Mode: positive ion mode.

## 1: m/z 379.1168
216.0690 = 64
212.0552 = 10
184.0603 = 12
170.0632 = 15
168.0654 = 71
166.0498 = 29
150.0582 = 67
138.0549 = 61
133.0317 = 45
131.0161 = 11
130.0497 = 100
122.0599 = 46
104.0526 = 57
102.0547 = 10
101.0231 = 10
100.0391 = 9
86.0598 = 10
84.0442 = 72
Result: C14H23N2O8S+; most likely C14H22N2O8S as [M+H]+. No structure assigned. Likely class: Carboxylic acids and derivatives. It comes off at 166 s.
Chance of each structure for C14H22N2O8S [M+H]+: CSCCC(NC(=O)CCC(NC(=O)CCC(=O)O)C(=O)O)C(=O)O (in silico) 0.21; none of these 0.79
Peak assignments: 84.0442 C4H6NO+; 86.0598 C4H8NO+; 100.0391 C4H6NO2+; 101.0231 C4H5O3+; 102.0547 C4H8NO2+; 104.0526 C4H10NS+; 122.0599 C7H8NO+; 130.0497 C5H8NO3+; 131.0161 C5H7O2S+; 133.0317 C5H9O2S+; 138.0549 C7H8NO2+; 150.0582 C5H12NO2S+; 166.0498 C8H8NO3+; 168.0654 C8H10NO3+; 170.0632 C8H12NOS+; 184.0603 C8H10NO4+; 212.0552 C9H10NO5+; 216.0690 C9H14NO3S+

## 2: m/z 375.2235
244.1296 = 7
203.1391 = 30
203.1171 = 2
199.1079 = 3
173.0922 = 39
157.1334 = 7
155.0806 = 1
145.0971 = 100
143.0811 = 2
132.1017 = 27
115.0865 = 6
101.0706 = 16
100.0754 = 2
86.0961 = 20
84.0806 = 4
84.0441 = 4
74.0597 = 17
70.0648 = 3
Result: C16H31N4O6+; most likely C16H30N4O6 as [M+H]+. No structure assigned. Likely class: Polypeptides. It comes off at 164 s.
Chance of each structure for C16H30N4O6 [M+H]+: CC(C)CC(NC(=O)C(C)NC(=O)C(C)NC(=O)C(N)C(C)O)C(=O)O (in silico) 0.07; CCC(C)C(NC(=O)C(C)NC(=O)C(C)NC(=O)C(N)C(C)O)C(=O)O (in silico) 0.04; CC(C)CC(NC(=O)C(C)NC(=O)C(N)C(C)O)C(=O)NC(C)C(=O)O 0.03; none of these 0.86
Peak assignments: 74.0597 C3H8NO+; 86.0961 C5H12N+; 101.0706 C4H9N2O+; 115.0865 C5H11N2O+; 132.1017 C6H14NO2+; 145.0971 C6H13N2O2+; 157.1334 C8H17N2O+; 173.0922 C7H13N2O3+; 203.1391 C9H19N2O3+; 244.1296 C10H18N3O4+

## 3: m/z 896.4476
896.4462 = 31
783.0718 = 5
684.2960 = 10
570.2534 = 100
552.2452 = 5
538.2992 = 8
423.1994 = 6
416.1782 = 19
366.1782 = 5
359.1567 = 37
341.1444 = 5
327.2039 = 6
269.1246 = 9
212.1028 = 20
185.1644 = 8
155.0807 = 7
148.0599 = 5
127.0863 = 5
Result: No confident match or formula. It comes off at 162 s.

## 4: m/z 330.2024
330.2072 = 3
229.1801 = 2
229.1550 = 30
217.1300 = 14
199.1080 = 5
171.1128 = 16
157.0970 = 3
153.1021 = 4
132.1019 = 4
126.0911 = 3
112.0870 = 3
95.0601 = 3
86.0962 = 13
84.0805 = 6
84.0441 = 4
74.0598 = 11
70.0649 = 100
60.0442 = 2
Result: C15H28N3O5+; most likely C15H27N3O5 as [M+H]+. No structure assigned. It comes off at 168 s.
Chance of each structure for C15H27N3O5 [M+H]+: Thr-Pro-Ile, CCC(C)C(NC(=O)C1CCCN1C(=O)C(N)C(C)O)C(=O)O 0.50; Thr-Pro-Leu, CC(C)CC(NC(=O)C1CCCN1C(=O)C(N)C(C)O)C(=O)O 0.09; none of these 0.41
Peak assignments: 70.0649 C4H8N+; 74.0598 C3H8NO+; 84.0805 C5H10N+; 86.0962 C5H12N+; 132.1019 C6H14NO2+; 153.1021 C8H13N2O+; 171.1128 C8H15N2O2+; 199.1080 C9H15N2O3+; 229.1550 C11H21N2O3+

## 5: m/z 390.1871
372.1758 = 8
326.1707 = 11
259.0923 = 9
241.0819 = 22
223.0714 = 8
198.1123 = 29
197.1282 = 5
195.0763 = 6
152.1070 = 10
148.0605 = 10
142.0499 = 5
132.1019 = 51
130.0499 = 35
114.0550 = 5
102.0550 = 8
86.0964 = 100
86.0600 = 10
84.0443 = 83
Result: C16H28N3O8+; most likely C16H27N3O8 as [M+H]+. No structure assigned. Likely class: Carboxylic acids and derivatives. It comes off at 170 s.
Peak assignments: 84.0443 C4H6NO+; 86.0600 C4H8NO+; 86.0964 C5H12N+; 102.0550 C4H8NO2+; 114.0550 C5H8NO2+; 130.0499 C5H8NO3+; 132.1019 C6H14NO2+; 142.0499 C6H8NO3+; 148.0605 C5H10NO4+; 152.1070 C9H14NO+; 195.0763 C9H11N2O3+; 197.1282 C10H17N2O2+; 198.1123 C10H16NO3+; 241.0819 C10H13N2O5+; 259.0923 C10H15N2O6+; 326.1707 C15H24N3O5+ loss of CH2O2 + H2O; 372.1758 C16H26N3O7+ loss of H2O

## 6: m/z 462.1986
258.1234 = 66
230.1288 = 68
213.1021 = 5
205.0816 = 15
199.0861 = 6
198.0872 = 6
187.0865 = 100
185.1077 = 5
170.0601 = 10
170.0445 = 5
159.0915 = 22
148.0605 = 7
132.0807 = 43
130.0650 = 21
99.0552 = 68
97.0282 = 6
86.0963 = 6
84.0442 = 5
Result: C21H28N5O7+; most likely C21H27N5O7 as [M+H]+. No structure assigned. Likely class: Polypeptides. It comes off at 169 s.
Chance of each structure for C21H27N5O7 [M+H]+: CC(N)C(=O)NC(Cc1c[nH]c2ccccc12)C(=O)NCC(=O)NC(CCC(=O)O)C(=O)O (in silico) 0.15; none of these 0.85
Peak assignments: 84.0442 C4H6NO+; 86.0963 C5H12N+; 97.0282 C5H5O2+; 99.0552 C4H7N2O+; 130.0650 C9H8N+; 132.0807 C9H10N+; 148.0605 C5H10NO4+; 159.0915 C10H11N2+; 170.0445 C7H8NO4+; 170.0601 C11H8NO+; 185.1077 C12H13N2+; 187.0865 C11H11N2O+; 198.0872 C8H12N3O3+; 199.0861 C12H11N2O+; 205.0816 C7H13N2O5+; 213.1021 C13H13N2O+; 230.1288 C13H16N3O+; 258.1234 C14H16N3O2+

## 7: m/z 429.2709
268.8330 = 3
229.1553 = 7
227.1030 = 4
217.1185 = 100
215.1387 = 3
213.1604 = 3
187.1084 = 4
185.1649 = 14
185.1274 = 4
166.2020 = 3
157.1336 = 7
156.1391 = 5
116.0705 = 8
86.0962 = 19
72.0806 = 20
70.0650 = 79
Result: C20H37N4O6+; most likely C20H36N4O6 as [M+H]+. No structure assigned. Likely class: Polypeptides. It comes off at 168 s.
Peak assignments: 70.0650 C4H8N+; 72.0806 C4H10N+; 86.0962 C5H12N+; 116.0705 C5H10NO2+; 157.1336 C8H17N2O+; 185.1649 C10H21N2O+; 187.1084 C8H15N2O3+; 217.1185 C9H17N2O4+; 227.1030 C10H15N2O4+

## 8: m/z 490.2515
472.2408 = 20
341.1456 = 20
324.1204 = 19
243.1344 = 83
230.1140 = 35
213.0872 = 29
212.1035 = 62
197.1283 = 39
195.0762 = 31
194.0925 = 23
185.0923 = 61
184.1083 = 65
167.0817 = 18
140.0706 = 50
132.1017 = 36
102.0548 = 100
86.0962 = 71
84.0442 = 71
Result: C20H36N5O9+; most likely C20H35N5O9 as [M+H]+. No structure assigned. It comes off at 161 s.
Peak assignments: 84.0442 C4H6NO+; 86.0962 C5H12N+; 102.0548 C4H8NO2+; 132.1017 C6H14NO2+; 140.0706 C7H10NO2+; 167.0817 C8H11N2O2+; 184.1083 C8H14N3O2+; 185.0923 C8H13N2O3+; 194.0925 C9H12N3O2+; 195.0762 C9H11N2O3+; 197.1283 C10H17N2O2+; 212.1035 C9H14N3O3+; 213.0872 C9H13N2O4+; 230.1140 C9H16N3O4+; 243.1344 C11H19N2O4+; 324.1204 C16H20O7+•; 341.1456 C14H21N4O6+; 472.2408 C20H34N5O8+ loss of H2O

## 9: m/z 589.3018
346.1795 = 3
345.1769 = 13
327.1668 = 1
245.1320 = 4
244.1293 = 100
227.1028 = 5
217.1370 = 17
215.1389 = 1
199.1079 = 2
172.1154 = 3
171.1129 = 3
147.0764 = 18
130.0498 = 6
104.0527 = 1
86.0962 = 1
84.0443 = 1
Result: C25H45N6O8S+; most likely C25H44N6O8S as [M+H]+. No structure assigned. Likely class: Polypeptides. It comes off at 169 s.
Peak assignments: 130.0498 C5H8NO3+; 147.0764 C5H11N2O3+; 217.1370 C10H21N2OS+; 244.1293 C10H18N3O4+; 345.1769 C14H25N4O6+

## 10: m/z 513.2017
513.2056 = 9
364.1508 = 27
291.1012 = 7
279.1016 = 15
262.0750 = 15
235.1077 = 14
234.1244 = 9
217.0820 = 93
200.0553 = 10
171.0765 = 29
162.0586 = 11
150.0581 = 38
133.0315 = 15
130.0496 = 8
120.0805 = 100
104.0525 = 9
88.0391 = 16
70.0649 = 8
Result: C22H33N4O8S+; most likely C22H32N4O8S as [M+H]+. No structure assigned. Likely class: Carboxylic acids and derivatives. It comes off at 163 s.
Chance of each structure for C22H32N4O8S [M+H]+: CSCCC(NC(=O)CCC(NCC(NC(=O)C(N)Cc1ccccc1)C(=O)O)C(=O)O)C(=O)O (in silico) 0.09; CSCCC(NC(=O)CCC(NC(=O)C(CO)NC(=O)C(N)Cc1ccccc1)C(=O)O)C(=O)O (in silico) 0.03; none of these 0.88
Peak assignments: 70.0649 C4H8N+; 88.0391 C3H6NO2+; 104.0525 C4H10NS+; 120.0805 C8H10N+; 130.0496 C5H8NO3+; 133.0315 C5H9O2S+; 150.0581 C5H12NO2S+; 162.0586 C6H12NO2S+; 171.0765 C7H11N2O3+; 200.0553 C8H10NO5+; 217.0820 C8H13N2O5+; 235.1077 C12H15N2O3+; 279.1016 C18H15O3+; 513.2056 C22H33N4O8S+ precursor

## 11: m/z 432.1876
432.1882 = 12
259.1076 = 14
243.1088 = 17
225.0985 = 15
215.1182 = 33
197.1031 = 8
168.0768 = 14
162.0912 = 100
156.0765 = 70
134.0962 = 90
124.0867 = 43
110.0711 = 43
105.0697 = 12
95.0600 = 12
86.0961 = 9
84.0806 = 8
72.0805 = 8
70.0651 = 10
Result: C20H26N5O6+; most likely C20H25N5O6 as [M+H]+. No structure assigned. Likely class: Carboxylic acids and derivatives. It comes off at 165 s.
Peak assignments: 70.0651 C4H8N+; 72.0805 C4H10N+; 84.0806 C5H10N+; 86.0961 C5H12N+; 95.0600 C5H7N2+; 105.0697 C8H9+; 110.0711 C5H8N3+; 124.0867 C6H10N3+; 134.0962 C9H12N+; 156.0765 C6H10N3O2+; 162.0912 C10H12NO+; 168.0768 C7H10N3O2+; 197.1031 C8H13N4O2+; 215.1182 C13H15N2O+; 225.0985 C9H13N4O3+; 243.1088 C9H15N4O4+; 259.1076 C14H15N2O3+; 432.1882 C20H26N5O6+ precursor

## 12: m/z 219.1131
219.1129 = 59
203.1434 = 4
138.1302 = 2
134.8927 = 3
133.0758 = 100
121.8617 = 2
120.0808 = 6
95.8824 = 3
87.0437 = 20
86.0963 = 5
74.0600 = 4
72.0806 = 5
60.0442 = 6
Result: C12H15N2O2+; most likely C12H14N2O2 as [M+H]+. No structure assigned. It comes off at 165 s.
Peak assignments: 60.0442 C2H6NO+; 72.0806 C4H10N+; 74.0600 C3H8NO+; 87.0437 C4H7O2+; 120.0808 C8H10N+ loss of C4H5NO2; 133.0758 C8H9N2+ loss of C4H6O2; 219.1129 C12H15N2O2+ precursor

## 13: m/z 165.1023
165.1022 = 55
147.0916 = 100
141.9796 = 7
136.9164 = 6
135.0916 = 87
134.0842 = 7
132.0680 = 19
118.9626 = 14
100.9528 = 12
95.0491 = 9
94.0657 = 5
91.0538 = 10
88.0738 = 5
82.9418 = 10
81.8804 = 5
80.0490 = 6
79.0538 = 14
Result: The ion is C9H13N2O+. It comes off at 168 s.
Peak assignments: 79.0538 C6H7+ loss of C3H6N2O; 80.0490 C5H6N+ loss of C4H7NO; 91.0538 C7H7+ loss of C2H6N2O; 94.0657 C6H8N+ loss of C3H5NO; 95.0491 C6H7O+ loss of C3H6N2; 132.0680 C8H8N2+•; 135.0916 C8H11N2+ loss of CH2O; 147.0916 C9H11N2+ loss of H2O; 165.1022 C9H13N2O+ precursor

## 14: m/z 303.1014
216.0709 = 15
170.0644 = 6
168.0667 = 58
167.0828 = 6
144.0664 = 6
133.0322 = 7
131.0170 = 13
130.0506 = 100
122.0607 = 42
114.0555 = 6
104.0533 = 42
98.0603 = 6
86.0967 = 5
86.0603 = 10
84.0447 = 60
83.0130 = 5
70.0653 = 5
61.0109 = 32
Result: The ion is C12H19N2O5S+. Likely class: Carboxylic acids and derivatives. It comes off at 161 s.
Peak assignments: 61.0109 C2H5S+; 70.0653 C4H8N+; 83.0130 C4H3O2+; 84.0447 C4H6NO+; 86.0603 C4H8NO+; 86.0967 C5H12N+; 98.0603 C5H8NO+; 104.0533 C4H10NS+; 114.0555 C5H8NO2+; 122.0607 C7H8NO+; 130.0506 C5H8NO3+; 133.0322 C5H9O2S+

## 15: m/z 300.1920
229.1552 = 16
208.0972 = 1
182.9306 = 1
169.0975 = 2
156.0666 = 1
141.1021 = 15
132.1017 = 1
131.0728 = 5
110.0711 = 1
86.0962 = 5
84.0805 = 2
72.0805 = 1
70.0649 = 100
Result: C14H26N3O4+; most likely C14H25N3O4 as [M+H]+. No structure assigned. It comes off at 163 s.
Chance of each structure for C14H25N3O4 [M+H]+: Ala-Pro-Ile, CCC(C)C(NC(=O)C1CCCN1C(=O)C(C)N)C(=O)O 0.48; Ala-Pro-Leu, CC(C)CC(NC(=O)C1CCCN1C(=O)C(C)N)C(=O)O 0.12; none of these 0.40
Peak assignments: 70.0649 C4H8N+; 86.0962 C5H12N+; 141.1021 C7H13N2O+; 229.1552 C11H21N2O3+ loss of C3H5NO

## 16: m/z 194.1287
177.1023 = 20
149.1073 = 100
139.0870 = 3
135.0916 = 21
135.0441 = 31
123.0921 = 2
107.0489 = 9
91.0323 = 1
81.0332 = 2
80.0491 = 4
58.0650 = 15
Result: C10H16N3O+; most likely C10H15N3O as [M+H]+. No structure assigned. It comes off at 162 s.
Peak assignments: 58.0650 C3H8N+; 107.0489 C7H7O+ loss of C3H9N3; 135.0916 C8H11N2+ loss of C2H5NO; 149.1073 C9H13N2+ loss of CH3NO; 177.1023 C10H13N2O+ loss of NH3

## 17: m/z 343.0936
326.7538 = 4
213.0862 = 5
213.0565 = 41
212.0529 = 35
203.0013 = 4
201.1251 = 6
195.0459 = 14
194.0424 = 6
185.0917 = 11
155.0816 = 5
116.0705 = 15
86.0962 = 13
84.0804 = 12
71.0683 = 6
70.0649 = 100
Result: C12H20N2NaO6S+; most likely C12H20N2O6S as [M+Na]+. No structure assigned. Likely class: Carboxylic acids and derivatives. This ion alone may not settle the call. It comes off at 161 s.
Peak assignments: 70.0649 C4H8N+; 84.0804 C5H10N+; 86.0962 C5H12N+; 116.0705 C5H10NO2+; 155.0816 C7H11N2O2+; 185.0917 C8H13N2O3+; 194.0424 C7H9NNaO4+; 212.0529 C7H11NNaO5+; 213.0862 C9H13N2O4+

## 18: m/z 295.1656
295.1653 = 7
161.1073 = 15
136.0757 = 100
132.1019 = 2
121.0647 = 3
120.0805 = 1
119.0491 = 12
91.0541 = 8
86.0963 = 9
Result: [M+H]+ of C15H22N2O4: H-Tyr-Leu-OH, CC(C)CC(NC(=O)C(N)Cc1ccc(O)cc1)C(=O)O, or an isomer much like it. Likely class: Carboxylic acids and derivatives. It comes off at 163 s.
Chance of each structure for C15H22N2O4 [M+H]+: H-Tyr-Leu-OH, CC(C)CC(NC(=O)C(N)Cc1ccc(O)cc1)C(=O)O 0.40; H-Tyr-Ile-OH, CCC(C)C(NC(=O)C(N)Cc1ccc(O)cc1)C(=O)O 0.09; none of these 0.51
Peak assignments: 86.0963 C5H12N+; 91.0541 C7H7+; 119.0491 C8H7O+; 136.0757 C8H10NO+; 161.1073 C10H13N2+; 295.1653 C15H23N2O4+ precursor

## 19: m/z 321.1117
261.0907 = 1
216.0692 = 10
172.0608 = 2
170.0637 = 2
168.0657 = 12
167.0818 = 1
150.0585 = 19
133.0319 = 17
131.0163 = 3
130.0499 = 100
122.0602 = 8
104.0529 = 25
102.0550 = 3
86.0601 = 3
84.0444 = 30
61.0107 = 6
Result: C12H21N2O6S+; most likely C12H20N2O6S as [M+H]+. No structure assigned. Likely class: Carboxylic acids and derivatives. It comes off at 162 s.
Chance of each structure for C12H20N2O6S [M+H]+: CSCCC(NC(=O)CCC(NC(C)=O)C(=O)O)C(=O)O (in silico) 0.22; none of these 0.78
Peak assignments: 61.0107 C2H5S+; 84.0444 C4H6NO+; 104.0529 C4H10NS+; 122.0602 C7H8NO+; 130.0499 C5H8NO3+; 133.0319 C5H9O2S+; 150.0585 C5H12NO2S+; 168.0657 C8H10NO3+; 216.0692 C9H14NO3S+

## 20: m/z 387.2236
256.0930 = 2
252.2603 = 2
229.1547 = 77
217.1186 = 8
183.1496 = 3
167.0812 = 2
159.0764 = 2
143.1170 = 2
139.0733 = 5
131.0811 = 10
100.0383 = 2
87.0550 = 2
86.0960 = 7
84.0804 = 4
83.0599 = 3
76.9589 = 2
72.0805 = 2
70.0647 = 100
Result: C17H31N4O6+; most likely C17H30N4O6 as [M+H]+. No structure assigned. Likely class: Polypeptides. It comes off at 164 s.
Chance of each structure for C17H30N4O6 [M+H]+: CCC(C)C(NC(=O)C1CCCN1C(=O)CNC(=O)C(N)C(C)O)C(=O)O (in silico) 0.08; CC(C)CC(NC(=O)C1CCCN1C(=O)CNC(=O)C(N)C(C)O)C(=O)O (in silico) 0.05; none of these 0.87
Peak assignments: 70.0647 C4H8N+; 84.0804 C5H10N+; 86.0960 C5H12N+; 131.0811 C5H11N2O2+; 217.1186 C9H17N2O4+; 229.1547 C11H21N2O3+

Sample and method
Species: Amycolatopsis japonicum
Acquired on: Orbitrap ID-X
Preparation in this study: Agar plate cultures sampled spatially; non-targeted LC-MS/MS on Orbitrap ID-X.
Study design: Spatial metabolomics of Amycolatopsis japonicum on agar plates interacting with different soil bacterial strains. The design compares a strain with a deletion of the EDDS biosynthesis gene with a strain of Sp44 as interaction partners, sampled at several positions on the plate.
This injection: setting: agar plate
Dataset: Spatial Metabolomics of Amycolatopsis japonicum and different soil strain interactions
